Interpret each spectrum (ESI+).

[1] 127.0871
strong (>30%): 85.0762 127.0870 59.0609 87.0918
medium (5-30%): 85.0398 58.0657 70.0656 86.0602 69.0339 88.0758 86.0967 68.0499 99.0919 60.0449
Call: The ion is C6H11N2O+. It comes off at 7.6 min.
Assigned peaks: 58.0657 C3H8N+ (C3H3NO lost) | 59.0609 C2H7N2+ (C4H4O lost) | 60.0449 C2H6NO+ (C4H5N lost) | 68.0499 C4H6N+ (C2H5NO lost) | 69.0339 C4H5O+ (C2H6N2 lost) | 70.0656 C4H8N+ (C2H3NO lost) | 85.0398 C3H5N2O+ (C3H6 lost) | 85.0762 C4H9N2+ (C2H2O lost) | 86.0602 C4H8NO+ (C2H3N lost) | 88.0758 C4H10NO+ (C2HN lost) | 99.0919 C5H11N2+ (CO lost) | 127.0870 precursor

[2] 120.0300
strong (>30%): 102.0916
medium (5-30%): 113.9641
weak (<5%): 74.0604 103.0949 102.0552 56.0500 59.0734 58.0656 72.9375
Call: No annotation. It comes off at 7.8 min.

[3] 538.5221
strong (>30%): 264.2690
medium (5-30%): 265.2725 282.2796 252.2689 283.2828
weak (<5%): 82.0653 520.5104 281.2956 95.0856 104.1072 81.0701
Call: Fragments are those of a ceramide. Mass fits Cer 18:1;O2/16:0, C34H67NO3, as [M+H]+. It comes off at 7.6 min.
Assigned peaks: 252.2689 C17H34N+ | 264.2690 C18H34N+ | 282.2796 C18H36NO+

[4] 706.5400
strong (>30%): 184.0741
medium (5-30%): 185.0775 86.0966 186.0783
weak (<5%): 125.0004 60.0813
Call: [M+H]+ of PC 30:0, C38H76NO8P (rule-based lipid annotation). It comes off at 7.1 min.
Assigned peaks: 86.0966 C5H12N+ | 125.0004 C2H6O4P+ | 184.0741 C5H15NO4P+

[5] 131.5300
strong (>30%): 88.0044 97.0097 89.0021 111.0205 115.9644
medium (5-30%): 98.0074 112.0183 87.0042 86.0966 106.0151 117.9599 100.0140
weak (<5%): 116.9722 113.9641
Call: No confident match or formula. It comes off at 7.6 min.

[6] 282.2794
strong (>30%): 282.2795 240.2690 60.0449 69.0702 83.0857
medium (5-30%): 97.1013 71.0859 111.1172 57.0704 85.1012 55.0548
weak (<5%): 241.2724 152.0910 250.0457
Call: The ion is C18H36NO+. May be an in-source fragment. It comes off at 7.5 min.
Assigned peaks: 55.0548 C4H7+ | 57.0704 C4H9+ | 60.0449 C2H6NO+ | 69.0702 C5H9+ | 71.0859 C5H11+ | 83.0857 C6H11+ | 85.1012 C6H13+ | 97.1013 C7H13+ | 111.1172 C8H15+ | 240.2690 C16H34N+ (C2H2O lost) | 282.2795 precursor

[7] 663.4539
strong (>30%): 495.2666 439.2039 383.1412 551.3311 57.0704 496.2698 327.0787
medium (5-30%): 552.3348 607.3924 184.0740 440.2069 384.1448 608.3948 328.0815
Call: Level 2: Tris(2,4-di-tert-butylphenyl)phosphate | C42H63O4P | [M+H]+ | CC(C)(C)c1ccc(OP(=O)(Oc2ccc(C(C)(C)C)cc2C(C)(C)C)Oc2ccc(C(C)(C)C)cc2C(C)(C)C)c(C(C)(C)C)c1. It comes off at 7.5 min.
Assigned peaks: 327.0787 C18H16O4P+ | 383.1412 C22H24O4P+ | 439.2039 C26H32O4P+ | 495.2666 C30H40O4P+ | 551.3311 C34H48O4P+ | 607.3924 C38H56O4P+ (C4H8 lost)

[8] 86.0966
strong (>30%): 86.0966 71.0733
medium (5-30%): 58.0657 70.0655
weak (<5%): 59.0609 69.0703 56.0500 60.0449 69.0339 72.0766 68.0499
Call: Likely formula C5H11N ([M+H]+, ion C5H12N+). It comes off at 7.8 min.
Assigned peaks: 56.0500 C3H6N+ (C2H6 lost) | 58.0657 C3H8N+ (C2H4 lost) | 69.0703 C5H9+ (NH3 lost) | 70.0655 C4H8N+ (CH4 lost) | 86.0966 precursor

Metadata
Organism: Mus musculus
MS platform: Q Exactive
Study design: Mice were raised for 10 weeks under normal oxygen or intermittent hypoxia. Blood plasma was profiled by untargeted LC-MS to look for metabolic differences.
Preparation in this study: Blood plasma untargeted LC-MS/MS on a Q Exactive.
Sample: time: 10 weeks; material: blood plasma
Title: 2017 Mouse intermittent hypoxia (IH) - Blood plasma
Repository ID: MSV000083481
